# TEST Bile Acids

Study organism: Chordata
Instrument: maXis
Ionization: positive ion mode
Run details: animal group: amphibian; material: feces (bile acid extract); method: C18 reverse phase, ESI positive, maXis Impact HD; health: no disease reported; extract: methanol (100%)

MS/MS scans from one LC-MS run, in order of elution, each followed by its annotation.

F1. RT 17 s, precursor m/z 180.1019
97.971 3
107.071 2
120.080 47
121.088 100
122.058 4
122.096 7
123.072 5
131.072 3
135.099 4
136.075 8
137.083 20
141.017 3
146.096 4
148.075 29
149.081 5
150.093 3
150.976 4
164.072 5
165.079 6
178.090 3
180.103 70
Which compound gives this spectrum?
C10H14NO2+; most likely C10H13NO2 as [M+H]+. No structure assigned.
Possible structures for C10H13NO2 [M+H]+ (probability): methyl 4-(dimethylamino)benzoate, COC(=O)c1ccc(N(C)C)cc1 (8%) | C=NC1=CC(=CCC(=O)OC)CC1 (6%) | none of these (86%)
Peaks: 120.080 = C8H10N+ | 121.088 = C8H11N+• | 122.096 = C8H12N+ | 137.083 = C8H11NO+• | 148.075 = C9H10NO+ | 180.103 = precursor

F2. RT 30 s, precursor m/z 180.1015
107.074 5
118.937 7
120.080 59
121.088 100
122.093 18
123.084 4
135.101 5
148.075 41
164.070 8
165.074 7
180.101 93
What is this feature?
C10H14NO2+; most likely C10H13NO2 as [M+H]+. No structure assigned.
Peaks: 120.080 = C8H10N+ | 121.088 = C8H11N+• | 164.070 = C9H10NO2+ | 180.101 = precursor

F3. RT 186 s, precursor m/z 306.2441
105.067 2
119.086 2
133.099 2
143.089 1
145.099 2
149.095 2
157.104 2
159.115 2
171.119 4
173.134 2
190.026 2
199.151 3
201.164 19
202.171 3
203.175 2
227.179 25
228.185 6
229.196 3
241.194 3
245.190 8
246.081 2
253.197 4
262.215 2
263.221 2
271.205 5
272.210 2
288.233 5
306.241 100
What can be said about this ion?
Ion formula C19H32NO2+; adduct and structure open.
Peaks: 119.086 = C9H11+ | 201.164 = C15H21+ | 202.171 = C15H22+• | 227.179 = C17H23+ | 229.196 = C17H25+ | 241.194 = C18H25+ | 245.190 = C17H25O+ | 271.205 = C19H27O+ | 288.233 = C19H30NO+ | 306.241 = precursor

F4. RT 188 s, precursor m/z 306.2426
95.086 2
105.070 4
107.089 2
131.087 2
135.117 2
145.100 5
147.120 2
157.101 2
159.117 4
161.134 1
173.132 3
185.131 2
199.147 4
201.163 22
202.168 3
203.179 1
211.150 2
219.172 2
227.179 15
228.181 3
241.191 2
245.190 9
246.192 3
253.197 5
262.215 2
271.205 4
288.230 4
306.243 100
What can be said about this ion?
Ion formula C19H32NO2+; adduct and structure open.
Peaks: 95.086 = C7H11+ | 105.070 = C8H9+ | 135.117 = C10H15+ | 145.100 = C11H13+ | 157.101 = C12H13+ | 159.117 = C12H15+ | 173.132 = C13H17+ | 201.163 = C15H21+ | 203.179 = C15H23+ | 227.179 = C17H23+ | 245.190 = C17H25O+ | 271.205 = C19H27O+ | 306.243 = precursor

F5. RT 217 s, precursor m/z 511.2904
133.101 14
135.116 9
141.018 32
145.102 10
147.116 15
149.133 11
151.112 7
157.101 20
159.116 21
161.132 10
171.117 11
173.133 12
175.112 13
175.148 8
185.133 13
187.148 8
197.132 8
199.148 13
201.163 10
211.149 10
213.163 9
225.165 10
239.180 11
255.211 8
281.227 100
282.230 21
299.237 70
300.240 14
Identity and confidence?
C27H43O9+; most likely C27H42O9 as [M+H]+. No structure assigned. Likely class: Steroids and steroid derivatives.
Peaks: 133.101 = C10H13+ | 135.116 = C10H15+ | 141.018 = C6H5O4+ | 145.102 = C11H13+ | 147.116 = C11H15+ | 149.133 = C11H17+ | 151.112 = C10H15O+ | 157.101 = C12H13+ | 159.116 = C12H15+ | 161.132 = C12H17+ | 171.117 = C13H15+ | 173.133 = C13H17+ | 175.112 = C12H15O+ | 175.148 = C13H19+ | 185.133 = C14H17+ | 187.148 = C14H19+ | 197.132 = C15H17+ | 199.148 = C15H19+ | 201.163 = C15H21+ | 211.149 = C16H19+ | 213.163 = C16H21+ | 239.180 = C18H23+ | 255.211 = C19H27+ | 281.227 = C21H29+ | 299.237 = C21H31O+

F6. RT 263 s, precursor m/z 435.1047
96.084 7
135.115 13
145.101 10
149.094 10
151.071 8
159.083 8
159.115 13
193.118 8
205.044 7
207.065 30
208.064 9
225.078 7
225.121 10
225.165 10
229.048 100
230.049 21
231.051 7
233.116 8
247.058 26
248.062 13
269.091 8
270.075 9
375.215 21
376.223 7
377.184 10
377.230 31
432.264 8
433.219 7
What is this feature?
Ion formula C22H20NaO8+; adduct and structure open.
Peaks: 145.101 = C11H13+ | 207.065 = C11H11O4+ | 229.048 = C11H10NaO4+ | 233.116 = C14H17O3+ | 247.058 = C11H12NaO5+

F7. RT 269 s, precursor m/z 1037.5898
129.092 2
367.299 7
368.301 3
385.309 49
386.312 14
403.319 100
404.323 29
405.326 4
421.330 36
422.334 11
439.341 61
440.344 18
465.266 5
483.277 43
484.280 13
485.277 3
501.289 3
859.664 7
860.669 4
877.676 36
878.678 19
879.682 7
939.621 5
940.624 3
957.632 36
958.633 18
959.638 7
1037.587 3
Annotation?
Ion formula C52H93O16S2+; adduct and structure open. Likely class: Steroids and steroid derivatives.
Peaks: 367.299 = C26H39O+ | 385.309 = C26H41O2+ | 403.319 = C26H43O3+ | 421.330 = C26H45O4+ | 465.266 = C26H41O5S+ | 483.277 = C26H43O6S+ | 939.621 = C52H91O12S+ | 957.632 = C52H93O13S+ | 1037.587 = precursor

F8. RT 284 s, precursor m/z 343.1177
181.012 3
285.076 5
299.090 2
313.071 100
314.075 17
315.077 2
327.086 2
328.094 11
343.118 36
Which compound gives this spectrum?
C19H18O6, [M+H]+: 6-Demethoxytangeretin or an isomer (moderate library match). COc1ccc(-c2cc(=O)c3c(OC)cc(OC)c(OC)c3o2)cc1. Compound class: Flavonoids.
Peaks: 181.012 = C8H5O5+ | 285.076 = C16H13O5+ | 313.071 = C17H13O6+ | 327.086 = C18H15O6+ | 328.094 = C18H16O6+• | 343.118 = precursor

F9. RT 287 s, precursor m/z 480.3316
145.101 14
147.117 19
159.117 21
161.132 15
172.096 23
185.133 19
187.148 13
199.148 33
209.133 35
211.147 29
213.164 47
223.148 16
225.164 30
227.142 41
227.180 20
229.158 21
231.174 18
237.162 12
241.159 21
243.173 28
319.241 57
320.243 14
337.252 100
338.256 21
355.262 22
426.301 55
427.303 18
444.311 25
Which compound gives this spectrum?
[M+H]+ of Ala-CA (C27H45NO6); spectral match. CC(NC(=O)CCC(C)C1CCC2C3C(O)CC4CC(O)CCC4(C)C3CC(O)C12C)C(=O)O.
Peaks: 145.101 = C11H13+ | 147.117 = C11H15+ | 159.117 = C12H15+ | 161.132 = C12H17+ | 172.096 = C8H14NO3+ | 185.133 = C14H17+ | 187.148 = C14H19+ | 199.148 = C15H19+ | 209.133 = C16H17+ | 211.147 = C16H19+ | 213.164 = C16H21+ | 223.148 = C17H19+ | 225.164 = C17H21+ | 229.158 = C16H21O+ | 241.159 = C17H21O+ | 243.173 = C17H23O+ | 319.241 = C24H31+ | 337.252 = C24H33O+ | 426.301 = C27H40NO3+ | 444.311 = C27H42NO4+

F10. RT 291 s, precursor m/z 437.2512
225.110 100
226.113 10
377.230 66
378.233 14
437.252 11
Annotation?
C22H38NaO7+; most likely C22H38O7 as [M+Na]+. No structure assigned.
Peaks: 225.110 = C10H18NaO4+ | 377.230 = C20H34NaO5+ | 437.252 = precursor

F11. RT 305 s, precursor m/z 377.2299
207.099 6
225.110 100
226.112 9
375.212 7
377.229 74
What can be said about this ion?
C20H34NaO5+; most likely C20H34O5 as [M+Na]+. No structure assigned. Likely class: Prenol lipids.
Peaks: 207.099 = C10H16NaO3+ | 225.110 = C10H18NaO4+ | 377.229 = precursor

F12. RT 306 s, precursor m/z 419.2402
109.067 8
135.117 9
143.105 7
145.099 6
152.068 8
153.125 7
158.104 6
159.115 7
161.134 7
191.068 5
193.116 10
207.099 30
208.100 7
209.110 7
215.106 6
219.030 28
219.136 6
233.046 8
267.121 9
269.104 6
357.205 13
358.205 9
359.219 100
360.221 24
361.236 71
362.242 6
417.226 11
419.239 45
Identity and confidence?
Ion formula C22H36NaO6+; adduct and structure open.
Peaks: 135.117 = C10H15+ | 153.125 = C8H18NaO+ | 191.068 = C9H12NaO3+ | 207.099 = C10H16NaO3+ | 215.106 = C14H15O2+ | 219.136 = C12H20NaO2+ | 267.121 = C12H20NaO5+ | 359.219 = C20H32NaO4+ | 361.236 = C22H33O4+ | 419.239 = precursor

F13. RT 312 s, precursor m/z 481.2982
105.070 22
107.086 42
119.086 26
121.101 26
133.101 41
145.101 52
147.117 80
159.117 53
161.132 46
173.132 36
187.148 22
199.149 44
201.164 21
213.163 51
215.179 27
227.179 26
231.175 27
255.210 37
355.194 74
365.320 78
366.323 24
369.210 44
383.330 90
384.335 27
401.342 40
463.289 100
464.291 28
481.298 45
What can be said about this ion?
Ion formula C27H45O5S+; adduct and structure open. Likely class: Steroids and steroid derivatives.
Peaks: 105.070 = C8H9+ | 107.086 = C8H11+ | 119.086 = C9H11+ | 121.101 = C9H13+ | 133.101 = C10H13+ | 145.101 = C11H13+ | 147.117 = C11H15+ | 159.117 = C12H15+ | 161.132 = C12H17+ | 173.132 = C13H17+ | 187.148 = C14H19+ | 199.149 = C15H19+ | 201.164 = C15H21+ | 213.163 = C16H21+ | 215.179 = C16H23+ | 227.179 = C17H23+ | 231.175 = C16H23O+ | 255.210 = C19H27+ | 355.194 = C19H31O4S+ | 369.210 = C20H33O4S+ | 383.330 = C27H43O+ | 401.342 = C27H45O2+ | 463.289 = C27H43O4S+ | 481.298 = precursor

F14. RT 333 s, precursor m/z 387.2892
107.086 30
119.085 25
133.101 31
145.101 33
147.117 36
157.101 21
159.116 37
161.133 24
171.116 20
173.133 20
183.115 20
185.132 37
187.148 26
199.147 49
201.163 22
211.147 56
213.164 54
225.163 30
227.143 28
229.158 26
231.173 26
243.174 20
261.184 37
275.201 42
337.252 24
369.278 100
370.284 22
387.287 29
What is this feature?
Ion formula C25H39O3+; adduct and structure open. Likely class: Steroids and steroid derivatives. May be an in-source fragment.
Peaks: 107.086 = C8H11+ | 119.085 = C9H11+ | 133.101 = C10H13+ | 145.101 = C11H13+ | 147.117 = C11H15+ | 157.101 = C12H13+ | 159.116 = C12H15+ | 161.133 = C12H17+ | 171.116 = C13H15+ | 173.133 = C13H17+ | 185.132 = C14H17+ | 187.148 = C14H19+ | 199.147 = C15H19+ | 201.163 = C15H21+ | 211.147 = C16H19+ | 213.164 = C16H21+ | 225.163 = C17H21+ | 227.143 = C16H19O+ | 229.158 = C16H21O+ | 243.174 = C17H23O+ | 261.184 = C17H25O2+ | 275.201 = C18H27O2+ | 337.252 = C24H33O+ | 369.278 = C25H37O2+ | 387.287 = precursor

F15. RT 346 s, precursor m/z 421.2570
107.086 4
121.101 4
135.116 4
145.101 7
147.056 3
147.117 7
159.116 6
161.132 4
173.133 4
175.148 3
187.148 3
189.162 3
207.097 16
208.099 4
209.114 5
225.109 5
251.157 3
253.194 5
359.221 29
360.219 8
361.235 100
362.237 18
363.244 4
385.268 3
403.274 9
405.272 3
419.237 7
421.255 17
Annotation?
C22H38NaO6+; most likely C22H38O6 as [M+Na]+. No structure assigned. Likely class: Prenol lipids.
Peaks: 121.101 = C9H13+ | 135.116 = C10H15+ | 145.101 = C11H13+ | 147.117 = C11H15+ | 159.116 = C12H15+ | 161.132 = C12H17+ | 209.114 = C10H18NaO3+ | 253.194 = C19H25+ | 361.235 = C20H34NaO4+ | 421.255 = precursor

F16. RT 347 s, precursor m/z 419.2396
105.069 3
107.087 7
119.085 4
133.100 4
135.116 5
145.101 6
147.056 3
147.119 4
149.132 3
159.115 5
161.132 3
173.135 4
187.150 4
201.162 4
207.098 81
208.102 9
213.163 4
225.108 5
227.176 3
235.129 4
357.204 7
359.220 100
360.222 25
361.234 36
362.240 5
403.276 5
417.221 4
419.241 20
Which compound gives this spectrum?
C22H36NaO6+; most likely C22H36O6 as [M+Na]+. No structure assigned. Likely class: Prenol lipids.
Peaks: 135.116 = C10H15+ | 145.101 = C11H13+ | 207.098 = C10H16NaO3+ | 357.204 = C20H30NaO4+ | 359.220 = C22H31O4+ | 361.234 = C20H34NaO4+ | 419.241 = precursor

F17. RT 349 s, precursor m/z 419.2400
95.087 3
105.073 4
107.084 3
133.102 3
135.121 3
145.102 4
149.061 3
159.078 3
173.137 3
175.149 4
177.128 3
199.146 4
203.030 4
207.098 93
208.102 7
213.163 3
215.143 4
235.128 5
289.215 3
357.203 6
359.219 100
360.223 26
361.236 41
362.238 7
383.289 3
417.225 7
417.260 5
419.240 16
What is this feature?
C22H36NaO6+; most likely C22H36O6 as [M+Na]+. No structure assigned. Likely class: Prenol lipids.
Peaks: 207.098 = C10H16NaO3+ | 357.203 = C20H30NaO4+ | 359.219 = C20H32NaO4+ | 419.240 = precursor

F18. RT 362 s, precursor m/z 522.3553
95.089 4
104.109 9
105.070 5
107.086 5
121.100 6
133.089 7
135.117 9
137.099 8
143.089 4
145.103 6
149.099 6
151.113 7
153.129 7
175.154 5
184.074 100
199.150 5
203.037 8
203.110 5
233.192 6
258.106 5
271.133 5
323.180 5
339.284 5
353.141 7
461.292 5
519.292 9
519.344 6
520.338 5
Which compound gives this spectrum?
Ion formula C26H53NO7P+; adduct and structure open. Likely class: Glycerophospholipids.
Peaks: 105.070 = C8H9+ | 107.086 = C8H11+ | 135.117 = C10H15+ | 184.074 = C5H15NO4P+ | 271.133 = C17H19O3+

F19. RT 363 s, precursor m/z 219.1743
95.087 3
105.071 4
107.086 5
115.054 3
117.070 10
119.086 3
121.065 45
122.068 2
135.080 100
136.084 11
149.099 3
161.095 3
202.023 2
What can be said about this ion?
Ion formula C15H23O+; adduct and structure open.
Possible structures for C15H22O [M+H]+ (probability): Xanthorrhizol, CC(C)=CCCC(C)c1ccc(C)c(O)c1 (10%) | 8-Hydroxycalamenene, Cc1cc(O)c2c(c1)C(C(C)C)CCC2C (4%) | none of these (86%)
Peaks: 107.086 = C8H11+ | 117.070 = C9H9+ | 121.065 = C8H9O+ | 135.080 = C9H11O+

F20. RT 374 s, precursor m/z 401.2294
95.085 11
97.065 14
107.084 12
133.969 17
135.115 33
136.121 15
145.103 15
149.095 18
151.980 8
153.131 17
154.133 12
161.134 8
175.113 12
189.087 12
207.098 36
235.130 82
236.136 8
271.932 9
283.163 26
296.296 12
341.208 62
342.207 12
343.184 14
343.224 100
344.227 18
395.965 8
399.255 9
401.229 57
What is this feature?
Ion formula C22H34NaO5+; adduct and structure open.
Possible structures for C22H34O5 [M+Na]+ (probability): CC(=O)OC1CC(C)C2CC2C2=C(C(O)OC2O)C1C(C)CCC=C(C)C (20%) | none of these (80%)
Peaks: 95.085 = C7H11+ | 97.065 = C6H9O+ | 149.095 = C10H13O+ | 207.098 = C10H16NaO3+ | 235.130 = C12H20NaO3+ | 341.208 = C20H30NaO3+ | 343.224 = C20H32NaO3+ | 401.229 = precursor

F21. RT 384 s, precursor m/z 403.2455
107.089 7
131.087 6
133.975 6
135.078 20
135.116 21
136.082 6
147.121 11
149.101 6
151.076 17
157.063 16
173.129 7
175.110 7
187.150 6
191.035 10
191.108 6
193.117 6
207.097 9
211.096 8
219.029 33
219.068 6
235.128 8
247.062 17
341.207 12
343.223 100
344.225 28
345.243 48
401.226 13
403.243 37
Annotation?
Ion formula C22H36NaO5+; adduct and structure open.
Peaks: 135.078 = C7H12NaO+ | 135.116 = C10H15+ | 151.076 = C9H11O2+ | 157.063 = C9H10NaO+ | 175.110 = C10H16NaO+ | 211.096 = C11H15O4+ | 343.223 = C20H32NaO3+ | 345.243 = C22H33O3+ | 403.243 = precursor

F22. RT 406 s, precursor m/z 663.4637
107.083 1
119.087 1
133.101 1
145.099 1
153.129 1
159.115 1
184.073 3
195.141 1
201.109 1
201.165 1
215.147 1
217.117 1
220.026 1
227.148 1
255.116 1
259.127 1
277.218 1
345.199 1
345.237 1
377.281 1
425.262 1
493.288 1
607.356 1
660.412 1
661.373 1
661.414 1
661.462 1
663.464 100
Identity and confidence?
Unassigned.
